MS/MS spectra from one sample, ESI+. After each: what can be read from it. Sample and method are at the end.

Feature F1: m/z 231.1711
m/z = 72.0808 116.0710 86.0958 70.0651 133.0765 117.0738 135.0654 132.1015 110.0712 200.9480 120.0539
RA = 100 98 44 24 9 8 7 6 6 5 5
annotation = [C4H10N+] [C5H10NO2+] [C5H12N+] [C4H8N+] [C8H9N2+] - - [C6H14NO2+] - - -
Interpretation: Likely formula C11H22N2O3 ([M+H]+, ion C11H23N2O3+). Class: Carboxylic acids and derivatives. RT = 2.6 min

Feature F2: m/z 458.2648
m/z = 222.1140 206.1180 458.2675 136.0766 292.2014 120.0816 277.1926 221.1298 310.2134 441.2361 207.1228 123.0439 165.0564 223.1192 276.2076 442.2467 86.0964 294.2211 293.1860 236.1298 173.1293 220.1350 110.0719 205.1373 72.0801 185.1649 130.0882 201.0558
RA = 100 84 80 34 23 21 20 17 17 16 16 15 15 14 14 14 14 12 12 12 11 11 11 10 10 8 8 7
annotation = [C12H16NO3+] [C12H16NO2+] [precursor] [C8H10NO+] [C16H26N3O2+] [C8H10N+] [C16H25N2O2+] [C12H17N2O2+] [C16H28N3O3+] - - [C7H7O2+] [C9H9O3+] - [C16H26N3O+] [C25H34N2O5+•] [C5H12N+] [C21H28N+] [C16H25N2O3+] [C13H18NO3+] [C8H17N2O2+] [C13H18NO2+] [C5H8N3+] - [C4H10N+] [C10H21N2O+] - [C12H9O3+]
Interpretation: Likely formula C25H35N3O5 ([M+H]+, ion C25H36N3O5+). Class: Phenols. RT = 3.3 min

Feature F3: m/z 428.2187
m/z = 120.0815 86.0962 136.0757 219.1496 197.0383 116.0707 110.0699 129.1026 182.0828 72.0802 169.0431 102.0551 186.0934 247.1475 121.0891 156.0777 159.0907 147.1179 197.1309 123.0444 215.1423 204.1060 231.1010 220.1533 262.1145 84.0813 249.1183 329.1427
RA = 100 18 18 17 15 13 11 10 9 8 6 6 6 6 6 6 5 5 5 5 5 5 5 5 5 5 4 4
annotation = [C8H10N+] [C5H12N+] [C8H10NO+] [C13H19N2O+] - [C5H10NO2+] - [C6H13N2O+] [C9H12NO3+] [C4H10N+] - [C4H8NO2+] [C12H12NO+] [C19H19+] - [C6H10N3O2+] - [C11H15+] - [C7H7O2+] - - - - - [C5H10N+] - -
Interpretation: Likely formula C23H29N3O5 ([M+H]+, ion C23H30N3O5+). RT = 3.4 min.
Candidates for C23H29N3O5 [M+H]+, with the chance of each: 47% Val-Phe-Tyr, CC(C)C(N)C(=O)NC(Cc1ccccc1)C(=O)NC(Cc1ccc(O)cc1)C(=O)O | 19% Phe-Val-Tyr, CC(C)C(NC(=O)C(N)Cc1ccccc1)C(=O)NC(Cc1ccc(O)cc1)C(=O)O | 34% other

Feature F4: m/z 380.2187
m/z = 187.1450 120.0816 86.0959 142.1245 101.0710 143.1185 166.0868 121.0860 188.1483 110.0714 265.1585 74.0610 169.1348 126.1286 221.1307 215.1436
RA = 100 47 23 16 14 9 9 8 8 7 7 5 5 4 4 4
annotation = [C9H19N2O2+] [C8H10N+] [C5H12N+] - [C4H9N2O+] [C7H15N2O+] [C9H12NO2+] - - [C5H8N3+] - [C3H8NO+] [C9H17N2O+] - - -
Interpretation: Likely formula C19H29N3O5 ([M+H]+, ion C19H30N3O5+). Class: Polypeptides. RT = 3.6 min.
Candidates for C19H29N3O5 [M+H]+, with the chance of each: 44% Thr-Ile-Phe, CCC(C)C(NC(=O)C(N)C(C)O)C(=O)NC(Cc1ccccc1)C(=O)O | 7% Thr-Leu-Phe, CC(C)CC(NC(=O)C(N)C(C)O)C(=O)NC(Cc1ccccc1)C(=O)O | 49% other

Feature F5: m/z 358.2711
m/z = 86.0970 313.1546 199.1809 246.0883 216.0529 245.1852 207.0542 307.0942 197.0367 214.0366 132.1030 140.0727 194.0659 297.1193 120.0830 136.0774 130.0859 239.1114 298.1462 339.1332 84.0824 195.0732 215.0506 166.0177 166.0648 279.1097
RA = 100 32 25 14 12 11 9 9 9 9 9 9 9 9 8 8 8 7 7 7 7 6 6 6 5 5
annotation = [C5H12N+] - [C11H23N2O+] - - [C12H25N2O3+] - - - - [C6H14NO2+] - - - - [C8H10NO+] [C6H12NO2+] - - - - - - - [C12H8N+] -
Interpretation: Likely formula C18H35N3O4 ([M+H]+, ion C18H36N3O4+). RT = 3.7 min

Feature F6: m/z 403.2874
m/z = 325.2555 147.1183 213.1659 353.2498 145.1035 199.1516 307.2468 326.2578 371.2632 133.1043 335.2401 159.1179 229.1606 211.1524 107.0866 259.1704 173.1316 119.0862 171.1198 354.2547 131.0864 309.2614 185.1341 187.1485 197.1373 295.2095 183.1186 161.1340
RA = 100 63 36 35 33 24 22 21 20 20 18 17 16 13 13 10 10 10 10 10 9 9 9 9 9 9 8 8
annotation = [C23H33O+] [C11H15+] [C16H21+] [C24H33O2+] - - - - - - [C24H31O+] [C12H15+] [C16H21O+] - [C8H11+] [C17H23O2+] - [C9H11+] - - [C10H11+] - [C14H17+] [C14H19+] - - [C14H15+] [C12H17+]
Interpretation: Ion formula C25H39O4+; adduct and structure open. Class: Steroids and steroid derivatives. RT = 7.0 min

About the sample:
Species: Mus musculus
Instrument: maXis
Preparation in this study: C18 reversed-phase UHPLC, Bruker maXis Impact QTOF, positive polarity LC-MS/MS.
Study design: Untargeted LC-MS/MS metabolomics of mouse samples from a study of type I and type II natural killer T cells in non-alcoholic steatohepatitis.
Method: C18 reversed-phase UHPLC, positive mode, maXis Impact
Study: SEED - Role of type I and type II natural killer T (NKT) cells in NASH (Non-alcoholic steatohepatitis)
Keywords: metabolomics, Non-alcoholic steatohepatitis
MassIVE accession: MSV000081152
